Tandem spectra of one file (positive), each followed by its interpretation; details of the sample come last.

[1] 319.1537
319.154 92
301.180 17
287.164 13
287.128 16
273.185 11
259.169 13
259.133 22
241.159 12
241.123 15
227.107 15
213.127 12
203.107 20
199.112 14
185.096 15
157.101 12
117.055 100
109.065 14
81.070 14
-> The ion is C18H23O5+. Retention time: 9.1 min.
Fragment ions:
  81.070 C6H9+
  109.065 C7H9O+
  117.055 C5H9O3+
  157.101 C12H13+
  185.096 C13H13O+
  199.112 C14H15O+
  203.107 C13H15O2+
  213.127 C15H17O+
  227.107 C15H15O2+ loss of C3H8O3
  241.123 C16H17O2+ loss of C2H6O3
  241.159 C17H21O+ loss of CH2O4
  259.133 C16H19O3+ loss of C2H4O2
  287.128 C17H19O4+ loss of CH4O
  319.154 C18H23O5+ precursor

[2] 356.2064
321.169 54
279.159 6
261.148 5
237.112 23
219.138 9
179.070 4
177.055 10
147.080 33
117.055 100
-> Likely formula C18H26O6 ([M+NH4]+, ion C18H30NO6+). Retention time: 9.2 min.
Fragment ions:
  117.055 C5H9O3+
  147.080 C10H11O+
  177.055 C10H9O3+
  179.070 C10H11O3+
  219.138 C14H19O2+
  237.112 C13H17O4+
  261.148 C16H21O3+ loss of C2H9NO3
  279.159 C16H23O4+ loss of C2H7NO2
  321.169 C18H25O5+ loss of H2O + NH3

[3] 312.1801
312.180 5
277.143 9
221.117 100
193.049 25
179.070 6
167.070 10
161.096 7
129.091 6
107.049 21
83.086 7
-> Likely formula C16H22O5 ([M+NH4]+, ion C16H26NO5+). Class: Benzene and substituted derivatives. Retention time: 8.8 min.
Fragment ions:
  83.086 C6H11+
  107.049 C7H7O+
  129.091 C7H13O2+
  161.096 C11H13O+
  167.070 C9H11O3+
  179.070 C10H11O3+
  221.117 C13H17O3+ loss of C3H9NO2
  277.143 C16H21O4+ loss of H2O + NH3
  312.180 C16H26NO5+ precursor

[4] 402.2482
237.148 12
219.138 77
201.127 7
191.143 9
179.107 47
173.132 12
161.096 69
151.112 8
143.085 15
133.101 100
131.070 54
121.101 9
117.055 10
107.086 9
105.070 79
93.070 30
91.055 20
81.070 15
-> Likely formula C20H32O7 ([M+NH4]+, ion C20H36NO7+). Retention time: 9.2 min.
Fragment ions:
  81.070 C6H9+
  91.055 C7H7+
  93.070 C7H9+
  105.070 C8H9+
  107.086 C8H11+
  117.055 C5H9O3+
  121.101 C9H13+
  131.070 C6H11O3+
  133.101 C10H13+
  143.085 C11H11+
  151.112 C10H15O+
  161.096 C11H13O+
  173.132 C13H17+
  179.107 C11H15O2+
  191.143 C13H19O+
  201.127 C14H17O+
  219.138 C14H19O2+
  237.148 C14H21O3+

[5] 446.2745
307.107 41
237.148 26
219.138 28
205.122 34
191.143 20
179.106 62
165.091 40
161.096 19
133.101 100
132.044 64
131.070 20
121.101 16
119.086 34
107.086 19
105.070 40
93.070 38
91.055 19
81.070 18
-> The ion is C22H40NO8+. Retention time: 8.8 min.
Fragment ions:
  81.070 C6H9+
  91.055 C7H7+
  93.070 C7H9+
  105.070 C8H9+
  107.086 C8H11+
  119.086 C9H11+
  121.101 C9H13+
  131.070 C6H11O3+
  133.101 C10H13+
  161.096 C11H13O+
  165.091 C10H13O2+
  179.106 C11H15O2+
  191.143 C13H19O+
  205.122 C13H17O2+
  219.138 C14H19O2+
  237.148 C14H21O3+

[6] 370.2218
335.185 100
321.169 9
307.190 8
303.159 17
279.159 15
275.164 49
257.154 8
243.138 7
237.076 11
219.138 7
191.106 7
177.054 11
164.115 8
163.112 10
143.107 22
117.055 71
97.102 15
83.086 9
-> Likely formula C19H28O6 ([M+NH4]+, ion C19H32NO6+). Retention time: 9.2 min.
Fragment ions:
  83.086 C6H11+
  97.102 C7H13+
  117.055 C5H9O3+
  143.107 C8H15O2+
  163.112 C11H15O+
  177.054 C10H9O3+
  191.106 C12H15O2+
  219.138 C14H19O2+
  243.138 C16H19O2+
  257.154 C17H21O2+
  275.164 C17H23O3+ loss of C2H9NO3
  279.159 C16H23O4+ loss of C3H9NO2
  303.159 C18H23O4+ loss of CH9NO2
  307.190 C18H27O4+ loss of CH5NO2
  321.169 C18H25O5+ loss of CH7NO
  335.185 C19H27O5+ loss of H2O + NH3

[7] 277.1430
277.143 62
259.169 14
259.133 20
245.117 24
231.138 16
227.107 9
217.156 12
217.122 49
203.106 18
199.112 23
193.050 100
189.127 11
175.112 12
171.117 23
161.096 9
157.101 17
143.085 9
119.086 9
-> The ion is C16H21O4+. Retention time: 8.7 min.
Fragment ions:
  119.086 C9H11+
  143.085 C11H11+
  157.101 C12H13+
  161.096 C11H13O+
  171.117 C13H15+
  175.112 C12H15O+
  189.127 C13H17O+ loss of C3H4O3
  193.050 C10H9O4+ loss of C6H12
  199.112 C14H15O+ loss of C2H6O3
  203.106 C13H15O2+ loss of C3H6O2
  217.122 C14H17O2+ loss of C2H4O2
  227.107 C15H15O2+ loss of CH6O2
  231.138 C15H19O2+ loss of CH2O2
  245.117 C15H17O3+ loss of CH4O
  259.133 C16H19O3+ loss of H2O
  277.143 C16H21O4+ precursor

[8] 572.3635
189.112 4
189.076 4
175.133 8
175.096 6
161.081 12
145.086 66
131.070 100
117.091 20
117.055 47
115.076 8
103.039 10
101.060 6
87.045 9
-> Likely formula C26H50O12 ([M+NH4]+, ion C26H54NO12+). Retention time: 8.9 min.
Fragment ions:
  87.045 C4H7O2+
  101.060 C5H9O2+
  103.039 C4H7O3+
  115.076 C6H11O2+
  117.055 C5H9O3+
  117.091 C6H13O2+
  131.070 C6H11O3+
  145.086 C7H13O3+
  161.081 C7H13O4+
  175.096 C8H15O4+
  175.133 C9H19O3+
  189.076 C8H13O5+
  189.112 C9H17O4+
Candidates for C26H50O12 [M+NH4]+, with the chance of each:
  C=CCOCCOCCOCCOCCOCCOCCOCCOCCOCCOCCC(=O)OCC: 0.11
  CCOC(=O)CCOCCOCCOCCOCCOCCOCCOCCOCCC(=O)OC(C)(C)C: 0.05
  something else: 0.84

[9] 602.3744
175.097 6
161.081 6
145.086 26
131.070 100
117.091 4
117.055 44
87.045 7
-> Likely formula C27H52O13 ([M+NH4]+, ion C27H56NO13+). Retention time: 8.5 min.
Fragment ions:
  87.045 C4H7O2+
  117.055 C5H9O3+
  117.091 C6H13O2+
  131.070 C6H11O3+
  145.086 C7H13O3+
  161.081 C7H13O4+
  175.097 C8H15O4+
Candidates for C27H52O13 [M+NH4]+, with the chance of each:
  CCOC(=O)CCOCCOCCOCCOCCOCCOCCOCCOCCOCC(=O)OC(C)(C)C: 0.15
  CC(C)(C)OC(=O)CCOCCOCCOCCOCCOCCOCCOCCOCCOCCOCC=O: 0.08
  C=COCCOCCOCCOCCOCCOCCOCCOCCOCCOCCOCCC(=O)OCC: 0.03
  something else: 0.74

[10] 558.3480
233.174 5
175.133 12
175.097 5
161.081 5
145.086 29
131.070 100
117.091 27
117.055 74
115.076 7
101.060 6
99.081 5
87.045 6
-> Likely formula C25H48O12 ([M+NH4]+, ion C25H52NO12+). Class: Carboxylic acids and derivatives. Retention time: 8.6 min.
Fragment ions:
  87.045 C4H7O2+
  99.081 C6H11O+
  101.060 C5H9O2+
  115.076 C6H11O2+
  117.055 C5H9O3+
  117.091 C6H13O2+
  131.070 C6H11O3+
  145.086 C7H13O3+
  161.081 C7H13O4+
  175.097 C8H15O4+
  175.133 C9H19O3+
  233.174 C12H25O4+

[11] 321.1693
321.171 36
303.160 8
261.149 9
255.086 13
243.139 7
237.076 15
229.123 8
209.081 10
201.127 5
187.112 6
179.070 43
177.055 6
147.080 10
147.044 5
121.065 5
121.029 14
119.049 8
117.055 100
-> The ion is C18H25O5+. Retention time: 9.3 min.
Fragment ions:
  117.055 C5H9O3+
  119.049 C8H7O+
  121.029 C7H5O2+
  121.065 C8H9O+
  147.044 C9H7O2+
  147.080 C10H11O+
  177.055 C10H9O3+
  179.070 C10H11O3+
  187.112 C13H15O+
  201.127 C14H17O+
  209.081 C11H13O4+
  229.123 C15H17O2+ loss of C3H8O3
  237.076 C12H13O5+ loss of C6H12
  243.139 C16H19O2+ loss of C2H6O3
  261.149 C16H21O3+ loss of C2H4O2
  303.160 C18H23O4+ loss of H2O
  321.171 C18H25O5+ precursor

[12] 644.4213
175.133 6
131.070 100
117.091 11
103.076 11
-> Likely formula C30H58O13 ([M+NH4]+, ion C30H62NO13+). Class: Carboxylic acids and derivatives. Retention time: 9.0 min.
Fragment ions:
  103.076 C5H11O2+
  117.091 C6H13O2+
  131.070 C6H11O3+
  175.133 C9H19O3+

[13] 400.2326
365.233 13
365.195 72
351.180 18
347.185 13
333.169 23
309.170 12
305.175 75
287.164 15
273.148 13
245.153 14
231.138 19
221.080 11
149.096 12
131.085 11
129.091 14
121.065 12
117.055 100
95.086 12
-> Likely formula C20H30O7 ([M+NH4]+, ion C20H34NO7+). Retention time: 8.9 min.
Fragment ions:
  95.086 C7H11+
  117.055 C5H9O3+
  121.065 C8H9O+
  129.091 C7H13O2+
  131.085 C10H11+
  149.096 C10H13O+
  273.148 C17H21O3+
  287.164 C18H23O3+
  305.175 C18H25O4+ loss of C2H9NO3
  309.170 C17H25O5+ loss of C3H9NO2

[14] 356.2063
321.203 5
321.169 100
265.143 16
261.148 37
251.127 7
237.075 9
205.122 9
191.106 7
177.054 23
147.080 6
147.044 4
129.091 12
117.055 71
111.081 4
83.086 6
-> Likely formula C18H26O6 ([M+NH4]+, ion C18H30NO6+). Retention time: 8.8 min.
Fragment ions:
  83.086 C6H11+
  111.081 C7H11O+
  117.055 C5H9O3+
  129.091 C7H13O2+
  147.044 C9H7O2+
  147.080 C10H11O+
  177.054 C10H9O3+
  191.106 C12H15O2+
  205.122 C13H17O2+
  251.127 C14H19O4+
  261.148 C16H21O3+ loss of C2H9NO3
  265.143 C15H21O4+ loss of C3H9NO2
  321.169 C18H25O5+ loss of H2O + NH3

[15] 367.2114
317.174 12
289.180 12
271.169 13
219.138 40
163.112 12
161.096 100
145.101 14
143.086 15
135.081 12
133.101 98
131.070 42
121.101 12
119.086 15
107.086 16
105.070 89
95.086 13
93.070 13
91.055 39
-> The ion is C20H31O6+. Retention time: 8.9 min.
Fragment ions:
  91.055 C7H7+
  93.070 C7H9+
  95.086 C7H11+
  105.070 C8H9+
  107.086 C8H11+
  119.086 C9H11+
  121.101 C9H13+
  131.070 C6H11O3+
  133.101 C10H13+
  135.081 C9H11O+
  143.086 C11H11+
  145.101 C11H13+
  161.096 C11H13O+
  163.112 C11H15O+
  219.138 C14H19O2+
  271.169 C18H23O2+ loss of C2H8O4
  289.180 C18H25O3+ loss of C2H6O3
  317.174 C19H25O4+ loss of CH6O2

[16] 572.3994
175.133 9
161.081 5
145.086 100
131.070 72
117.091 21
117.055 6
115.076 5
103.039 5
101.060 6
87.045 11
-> Likely formula C27H54O11 ([M+NH4]+, ion C27H58NO11+). Retention time: 9.1 min.
Fragment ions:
  87.045 C4H7O2+
  101.060 C5H9O2+
  103.039 C4H7O3+
  115.076 C6H11O2+
  117.055 C5H9O3+
  117.091 C6H13O2+
  131.070 C6H11O3+
  145.086 C7H13O3+
  161.081 C7H13O4+
  175.133 C9H19O3+

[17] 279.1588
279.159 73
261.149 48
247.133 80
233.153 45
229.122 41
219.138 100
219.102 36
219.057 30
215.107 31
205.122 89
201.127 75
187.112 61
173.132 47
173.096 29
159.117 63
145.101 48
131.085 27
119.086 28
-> The ion is C16H23O4+. Retention time: 8.9 min.
Fragment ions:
  119.086 C9H11+
  131.085 C10H11+
  145.101 C11H13+
  159.117 C12H15+
  173.096 C12H13O+
  173.132 C13H17+
  187.112 C13H15O+ loss of C3H8O3
  201.127 C14H17O+ loss of C2H6O3
  205.122 C13H17O2+ loss of C3H6O2
  215.107 C14H15O2+ loss of C2H8O2
  219.102 C13H15O3+ loss of C3H8O
  219.138 C14H19O2+ loss of C2H4O2
  229.122 C15H17O2+ loss of CH6O2
  233.153 C15H21O2+ loss of CH2O2
  247.133 C15H19O3+ loss of CH4O
  261.149 C16H21O3+ loss of H2O
  279.159 C16H23O4+ precursor
Candidates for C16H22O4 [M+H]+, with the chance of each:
  C=CC1(C)CCC2C(C)C(=O)OC2C1=C(C)C(=O)OC: 0.06
  Alpiniaterpene A, C=C1CCC(C(C)C(=O)O)C2C=C(C(=O)OC)CCC12: 0.04
  something else: 0.90

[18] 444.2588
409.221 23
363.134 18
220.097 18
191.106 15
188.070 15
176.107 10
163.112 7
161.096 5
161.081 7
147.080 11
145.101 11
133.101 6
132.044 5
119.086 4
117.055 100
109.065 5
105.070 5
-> Likely formula C22H34O8 ([M+NH4]+, ion C22H38NO8+). Retention time: 9.3 min.
Fragment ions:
  105.070 C8H9+
  109.065 C7H9O+
  117.055 C5H9O3+
  119.086 C9H11+
  133.101 C10H13+
  145.101 C11H13+
  147.080 C10H11O+
  161.081 C7H13O4+
  161.096 C11H13O+
  163.112 C11H15O+
  176.107 C11H14NO+
  188.070 C11H10NO2+
  191.106 C12H15O2+
  220.097 C12H14NO3+

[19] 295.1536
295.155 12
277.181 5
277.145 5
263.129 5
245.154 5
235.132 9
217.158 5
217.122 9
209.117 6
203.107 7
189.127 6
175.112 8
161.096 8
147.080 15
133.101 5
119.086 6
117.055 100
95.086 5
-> The ion is C16H23O5+. Retention time: 8.7 min.
Fragment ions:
  95.086 C7H11+
  117.055 C5H9O3+
  119.086 C9H11+
  133.101 C10H13+
  147.080 C10H11O+
  161.096 C11H13O+
  175.112 C12H15O+
  189.127 C13H17O+
  203.107 C13H15O2+ loss of C3H8O3
  209.117 C12H17O3+ loss of C4H6O2
  217.122 C14H17O2+ loss of C2H6O3
  235.132 C14H19O3+ loss of C2H4O2
  263.129 C15H19O4+ loss of CH4O
  277.145 C16H21O4+ loss of H2O
  295.155 C16H23O5+ precursor

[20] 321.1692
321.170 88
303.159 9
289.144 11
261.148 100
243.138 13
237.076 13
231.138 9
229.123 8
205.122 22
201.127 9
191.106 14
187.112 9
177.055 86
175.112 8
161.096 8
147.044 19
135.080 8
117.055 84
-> The ion is C18H25O5+. Retention time: 8.7 min.
Fragment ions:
  117.055 C5H9O3+
  135.080 C9H11O+
  147.044 C9H7O2+
  161.096 C11H13O+
  175.112 C12H15O+
  177.055 C10H9O3+
  187.112 C13H15O+
  191.106 C12H15O2+
  201.127 C14H17O+
  205.122 C13H17O2+
  229.123 C15H17O2+ loss of C3H8O3
  231.138 C15H19O2+ loss of C3H6O3
  237.076 C12H13O5+ loss of C6H12
  243.138 C16H19O2+ loss of C2H6O3
  261.148 C16H21O3+ loss of C2H4O2
  289.144 C17H21O4+ loss of CH4O
  303.159 C18H23O4+ loss of H2O
  321.170 C18H25O5+ precursor

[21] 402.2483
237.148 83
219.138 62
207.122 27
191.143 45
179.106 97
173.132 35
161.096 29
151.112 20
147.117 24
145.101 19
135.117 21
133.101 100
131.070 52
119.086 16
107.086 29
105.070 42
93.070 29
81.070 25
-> Likely formula C20H32O7 ([M+NH4]+, ion C20H36NO7+). Retention time: 8.8 min.
Fragment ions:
  81.070 C6H9+
  93.070 C7H9+
  105.070 C8H9+
  107.086 C8H11+
  119.086 C9H11+
  131.070 C6H11O3+
  133.101 C10H13+
  135.117 C10H15+
  145.101 C11H13+
  147.117 C11H15+
  151.112 C10H15O+
  161.096 C11H13O+
  173.132 C13H17+
  179.106 C11H15O2+
  191.143 C13H19O+
  207.122 C9H19O5+
  219.138 C14H19O2+
  237.148 C14H21O3+

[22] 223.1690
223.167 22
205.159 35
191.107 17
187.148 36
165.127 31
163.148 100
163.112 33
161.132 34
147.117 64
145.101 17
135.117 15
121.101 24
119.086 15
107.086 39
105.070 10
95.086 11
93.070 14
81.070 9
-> The ion is C14H23O2+. Retention time: 8.5 min.
Fragment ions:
  81.070 C6H9+
  93.070 C7H9+
  95.086 C7H11+
  105.070 C8H9+
  107.086 C8H11+
  119.086 C9H11+
  121.101 C9H13+
  135.117 C10H15+ loss of C4H8O2
  145.101 C11H13+ loss of C3H10O2
  147.117 C11H15+ loss of C3H8O2
  161.132 C12H17+ loss of C2H6O2
  163.112 C11H15O+ loss of C3H8O
  163.148 C12H19+ loss of C2H4O2
  165.127 C11H17O+ loss of C3H6O
  187.148 C14H19+ loss of 2 H2O
  205.159 C14H21O+ loss of H2O
  223.167 C14H23O2+ precursor

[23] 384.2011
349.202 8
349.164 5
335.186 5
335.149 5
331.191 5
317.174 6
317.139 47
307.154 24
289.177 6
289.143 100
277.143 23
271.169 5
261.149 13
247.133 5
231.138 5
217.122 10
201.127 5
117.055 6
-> Likely formula C19H26O7 ([M+NH4]+, ion C19H30NO7+). Retention time: 8.9 min.
Fragment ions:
  117.055 C5H9O3+
  201.127 C14H17O+
  217.122 C14H17O2+
  231.138 C15H19O2+
  247.133 C15H19O3+
  261.149 C16H21O3+
  271.169 C18H23O2+
  277.143 C16H21O4+
  289.143 C17H21O4+ loss of C2H9NO3
  307.154 C17H23O5+ loss of C2H7NO2
  317.139 C18H21O5+ loss of CH9NO2
  335.149 C18H23O6+ loss of CH7NO
  349.164 C19H25O6+ loss of H2O + NH3

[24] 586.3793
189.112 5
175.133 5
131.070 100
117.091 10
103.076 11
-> Likely formula C27H52O12 ([M+NH4]+, ion C27H56NO12+). Retention time: 9.0 min.
Fragment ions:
  103.076 C5H11O2+
  117.091 C6H13O2+
  131.070 C6H11O3+
  175.133 C9H19O3+
  189.112 C9H17O4+

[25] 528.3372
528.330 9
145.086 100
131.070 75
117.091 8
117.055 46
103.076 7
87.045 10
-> Likely formula C24H46O11 ([M+NH4]+, ion C24H50NO11+). Retention time: 8.7 min.
Fragment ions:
  87.045 C4H7O2+
  103.076 C5H11O2+
  117.055 C5H9O3+
  117.091 C6H13O2+
  131.070 C6H11O3+
  145.086 C7H13O3+
Candidates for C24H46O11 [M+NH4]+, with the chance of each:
  C=CCOCCOCCOCCOCCOCCOCCOCCOCCOCCC(=O)OCC: 0.13
  CCOC(=O)CCOCCOCCOCCOCCOCCOCCOCCOC1CCCCO1: 0.12
  something else: 0.75

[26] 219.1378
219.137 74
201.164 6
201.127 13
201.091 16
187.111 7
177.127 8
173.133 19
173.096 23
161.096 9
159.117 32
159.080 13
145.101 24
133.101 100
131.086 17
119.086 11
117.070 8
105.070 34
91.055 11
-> The ion is C14H19O2+. Retention time: 9.0 min.
Fragment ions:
  91.055 C7H7+
  105.070 C8H9+
  117.070 C9H9+
  119.086 C9H11+
  131.086 C10H11+ loss of C4H8O2
  133.101 C10H13+ loss of C4H6O2
  145.101 C11H13+ loss of C3H6O2
  159.080 C11H11O+ loss of C3H8O
  159.117 C12H15+ loss of C2H4O2
  161.096 C11H13O+ loss of C3H6O
  173.096 C12H13O+ loss of C2H6O
  173.133 C13H17+ loss of CH2O2
  177.127 C12H17O+ loss of C2H2O
  187.111 C13H15O+ loss of CH4O
  201.127 C14H17O+ loss of H2O
  219.137 C14H19O2+ precursor

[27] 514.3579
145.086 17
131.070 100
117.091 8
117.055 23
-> Likely formula C24H48O10 ([M+NH4]+, ion C24H52NO10+). Class: Organooxygen compounds. Retention time: 8.7 min.
Fragment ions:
  117.055 C5H9O3+
  117.091 C6H13O2+
  131.070 C6H11O3+
  145.086 C7H13O3+
Candidates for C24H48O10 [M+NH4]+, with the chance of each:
  CC(O)COC(C)COC(C)COC(C)COC(C)COC(C)COC(C)COC(C)C(=O)O (in silico): 0.13
  CC(O)COC(C)COC(C)COC(C)COC(C)COC(C)COC(C)COCCC(=O)O: 0.10
  CC(O)COC(C)COC(C)COC(C)C(=O)OC(C)COC(C)COC(C)COC(C)CO: 0.04
  something else: 0.73

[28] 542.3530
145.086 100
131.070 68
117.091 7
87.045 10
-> Likely formula C25H48O11 ([M+NH4]+, ion C25H52NO11+). Retention time: 9.0 min.
Fragment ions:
  87.045 C4H7O2+
  117.091 C6H13O2+
  131.070 C6H11O3+
  145.086 C7H13O3+

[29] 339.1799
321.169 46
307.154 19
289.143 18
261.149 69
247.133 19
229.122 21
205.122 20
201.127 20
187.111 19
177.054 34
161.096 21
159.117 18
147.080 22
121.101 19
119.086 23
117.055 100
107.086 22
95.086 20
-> The ion is C18H27O6+. Retention time: 8.7 min.
Fragment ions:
  95.086 C7H11+
  107.086 C8H11+
  117.055 C5H9O3+
  119.086 C9H11+
  121.101 C9H13+
  147.080 C10H11O+
  159.117 C12H15+
  161.096 C11H13O+
  177.054 C10H9O3+
  187.111 C13H15O+
  201.127 C14H17O+
  205.122 C13H17O2+
  229.122 C15H17O2+
  247.133 C15H19O3+ loss of C3H8O3
  261.149 C16H21O3+ loss of C2H6O3
  289.143 C17H21O4+ loss of CH6O2
  307.154 C17H23O5+ loss of CH4O

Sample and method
Source given for the study: environmental samples
Acquired on: Q Exactive
Preparation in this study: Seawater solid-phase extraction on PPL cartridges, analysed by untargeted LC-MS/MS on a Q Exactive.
Material: coastal sea water DOM
Extract: PPL solid-phase extraction
Study: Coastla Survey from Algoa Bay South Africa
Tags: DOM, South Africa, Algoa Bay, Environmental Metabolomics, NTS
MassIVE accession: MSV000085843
